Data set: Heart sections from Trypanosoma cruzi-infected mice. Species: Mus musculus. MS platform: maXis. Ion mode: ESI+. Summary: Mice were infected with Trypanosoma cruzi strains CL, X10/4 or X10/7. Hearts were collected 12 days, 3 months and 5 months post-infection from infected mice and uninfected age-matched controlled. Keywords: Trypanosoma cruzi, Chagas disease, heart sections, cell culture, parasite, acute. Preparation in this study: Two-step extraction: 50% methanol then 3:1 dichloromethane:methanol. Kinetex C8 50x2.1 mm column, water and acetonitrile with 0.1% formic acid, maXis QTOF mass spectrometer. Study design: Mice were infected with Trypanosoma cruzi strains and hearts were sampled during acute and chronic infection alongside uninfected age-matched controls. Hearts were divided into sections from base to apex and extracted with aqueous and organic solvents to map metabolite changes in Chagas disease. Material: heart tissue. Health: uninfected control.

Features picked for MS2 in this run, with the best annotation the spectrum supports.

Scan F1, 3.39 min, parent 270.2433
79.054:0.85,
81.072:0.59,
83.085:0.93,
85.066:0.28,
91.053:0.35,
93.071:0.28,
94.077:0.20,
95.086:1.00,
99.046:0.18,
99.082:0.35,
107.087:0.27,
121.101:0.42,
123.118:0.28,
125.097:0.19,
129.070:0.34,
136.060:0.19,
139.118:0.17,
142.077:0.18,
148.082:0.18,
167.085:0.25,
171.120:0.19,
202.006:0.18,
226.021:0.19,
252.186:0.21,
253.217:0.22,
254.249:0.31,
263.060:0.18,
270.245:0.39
Composition C16H32NO2+; not identified further.
Annotated peaks: 270.245 = C16H32NO2+ precursor; 253.217 = C16H29O2+ (NH3 lost); 125.097 = C8H13O+; 123.118 = C9H15+; 121.101 = C9H13+; 107.087 = C8H11+; 99.082 = C6H11O+; 99.046 = C5H7O2+; 95.086 = C7H11+; 93.071 = C7H9+; 91.053 = C7H7+; 85.066 = C5H9O+; 83.085 = C6H11+; 81.072 = C6H9+; 79.054 = C6H7+

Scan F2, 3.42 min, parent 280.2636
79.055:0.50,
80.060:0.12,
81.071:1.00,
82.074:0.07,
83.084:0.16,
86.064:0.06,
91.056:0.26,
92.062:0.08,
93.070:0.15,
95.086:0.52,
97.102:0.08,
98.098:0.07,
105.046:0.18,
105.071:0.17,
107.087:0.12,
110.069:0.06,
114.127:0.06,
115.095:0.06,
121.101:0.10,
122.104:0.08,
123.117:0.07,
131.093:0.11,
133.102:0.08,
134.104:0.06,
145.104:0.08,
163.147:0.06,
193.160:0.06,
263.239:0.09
Composition C18H34NO+; not identified further.
Annotated peaks: 263.239 = C18H31O+ (NH3 lost); 193.160 = C13H21O+ (C5H13N lost); 133.102 = C10H13+; 123.117 = C9H15+; 121.101 = C9H13+; 114.127 = C7H16N+; 107.087 = C8H11+; 105.071 = C8H9+; 98.098 = C6H12N+; 97.102 = C7H13+; 95.086 = C7H11+; 93.070 = C7H9+; 91.056 = C7H7+; 83.084 = C6H11+; 81.071 = C6H9+; 79.055 = C6H7+

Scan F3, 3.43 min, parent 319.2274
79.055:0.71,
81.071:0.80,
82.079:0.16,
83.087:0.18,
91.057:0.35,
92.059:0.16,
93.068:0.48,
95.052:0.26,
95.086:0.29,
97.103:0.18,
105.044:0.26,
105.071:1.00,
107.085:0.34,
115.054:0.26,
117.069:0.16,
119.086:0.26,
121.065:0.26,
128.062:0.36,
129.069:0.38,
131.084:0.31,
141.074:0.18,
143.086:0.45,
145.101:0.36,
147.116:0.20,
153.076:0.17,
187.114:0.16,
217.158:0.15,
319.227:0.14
Composition C20H31O3+; not identified further.
Annotated peaks: 319.227 = C20H31O3+ precursor; 217.158 = C15H21O+; 187.114 = C13H15O+; 145.101 = C11H13+; 143.086 = C11H11+; 121.065 = C8H9O+; 119.086 = C9H11+; 117.069 = C9H9+; 115.054 = C9H7+; 107.085 = C8H11+; 105.071 = C8H9+; 97.103 = C7H13+; 95.086 = C7H11+; 83.087 = C6H11+; 81.071 = C6H9+; 79.055 = C6H7+

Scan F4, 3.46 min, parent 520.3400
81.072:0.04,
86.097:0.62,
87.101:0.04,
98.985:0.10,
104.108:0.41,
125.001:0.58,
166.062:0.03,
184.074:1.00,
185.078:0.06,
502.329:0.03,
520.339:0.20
Lipid: LPC 18:2 (C26H50NO7P, [M+H]+).
Annotated peaks: 520.339 = C26H51NO7P+ precursor; 184.074 = C5H15NO4P+; 125.001 = C2H6O4P+; 104.108 = C5H14NO+; 98.985 = H4O4P+; 86.097 = C5H12N+

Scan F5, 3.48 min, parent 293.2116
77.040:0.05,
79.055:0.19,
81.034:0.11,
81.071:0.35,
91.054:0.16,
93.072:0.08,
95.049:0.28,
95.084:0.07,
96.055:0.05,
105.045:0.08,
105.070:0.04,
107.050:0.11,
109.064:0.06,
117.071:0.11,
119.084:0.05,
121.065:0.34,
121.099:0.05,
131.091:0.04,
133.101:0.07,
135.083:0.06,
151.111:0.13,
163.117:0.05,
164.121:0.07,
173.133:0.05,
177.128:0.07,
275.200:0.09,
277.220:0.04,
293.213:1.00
Composition C18H29O3+; not identified further.
Annotated peaks: 293.213 = C18H29O3+ precursor; 275.200 = C18H27O2+ (H2O lost); 177.128 = C12H17O+; 173.133 = C13H17+; 151.111 = C10H15O+; 133.101 = C10H13+; 121.065 = C8H9O+; 117.071 = C9H9+; 109.064 = C7H9O+; 107.050 = C7H7O+; 105.070 = C8H9+; 95.049 = C6H7O+; 91.054 = C7H7+; 81.071 = C6H9+; 81.034 = C5H5O+; 79.055 = C6H7+; 77.040 = C6H5+

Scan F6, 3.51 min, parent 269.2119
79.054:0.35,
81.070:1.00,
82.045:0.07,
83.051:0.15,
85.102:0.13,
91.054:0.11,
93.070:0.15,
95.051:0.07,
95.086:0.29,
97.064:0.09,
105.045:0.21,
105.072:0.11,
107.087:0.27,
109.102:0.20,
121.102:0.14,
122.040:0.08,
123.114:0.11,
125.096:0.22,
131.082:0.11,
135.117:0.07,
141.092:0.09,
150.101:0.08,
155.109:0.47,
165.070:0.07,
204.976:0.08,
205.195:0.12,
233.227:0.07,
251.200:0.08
Composition C16H29O3+; not identified further.
Annotated peaks: 251.200 = C16H27O2+ (H2O lost); 205.195 = C15H25+ (CH2O2 + H2O lost); 155.109 = C9H15O2+; 141.092 = C8H13O2+; 135.117 = C10H15+; 125.096 = C8H13O+; 121.102 = C9H13+; 109.102 = C8H13+; 107.087 = C8H11+; 105.072 = C8H9+; 97.064 = C6H9O+; 95.086 = C7H11+; 95.051 = C6H7O+; 93.070 = C7H9+; 91.054 = C7H7+; 85.102 = C6H13+; 83.051 = C5H7O+; 81.070 = C6H9+; 79.054 = C6H7+

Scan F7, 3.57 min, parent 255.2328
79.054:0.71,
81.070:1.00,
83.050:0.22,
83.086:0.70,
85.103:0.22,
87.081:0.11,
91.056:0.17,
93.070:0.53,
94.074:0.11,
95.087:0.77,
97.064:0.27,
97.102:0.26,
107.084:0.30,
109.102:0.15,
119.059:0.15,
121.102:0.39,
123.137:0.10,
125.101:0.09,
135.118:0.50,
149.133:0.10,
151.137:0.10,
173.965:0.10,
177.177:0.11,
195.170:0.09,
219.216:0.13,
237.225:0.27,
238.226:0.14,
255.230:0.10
Composition C16H31O2+; not identified further.
Annotated peaks: 135.118 = C10H15+; 121.102 = C9H13+; 109.102 = C8H13+; 97.102 = C7H13+; 97.064 = C6H9O+; 95.087 = C7H11+; 93.070 = C7H9+; 91.056 = C7H7+; 87.081 = C5H11O+; 85.103 = C6H13+; 83.086 = C6H11+; 83.050 = C5H7O+; 81.070 = C6H9+; 79.054 = C6H7+

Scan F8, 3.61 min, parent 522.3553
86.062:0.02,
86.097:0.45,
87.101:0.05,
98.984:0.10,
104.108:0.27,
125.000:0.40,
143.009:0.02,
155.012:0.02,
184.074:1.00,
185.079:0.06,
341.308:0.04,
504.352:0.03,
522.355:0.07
[M+H]+ of LPC 18:1, C26H52NO7P (rule-based lipid annotation).
Annotated peaks: 522.355 = C26H53NO7P+ precursor; 341.308 = C21H41O3+; 184.074 = C5H15NO4P+; 125.000 = C2H6O4P+; 104.108 = C5H14NO+; 98.984 = H4O4P+; 86.097 = C5H12N+
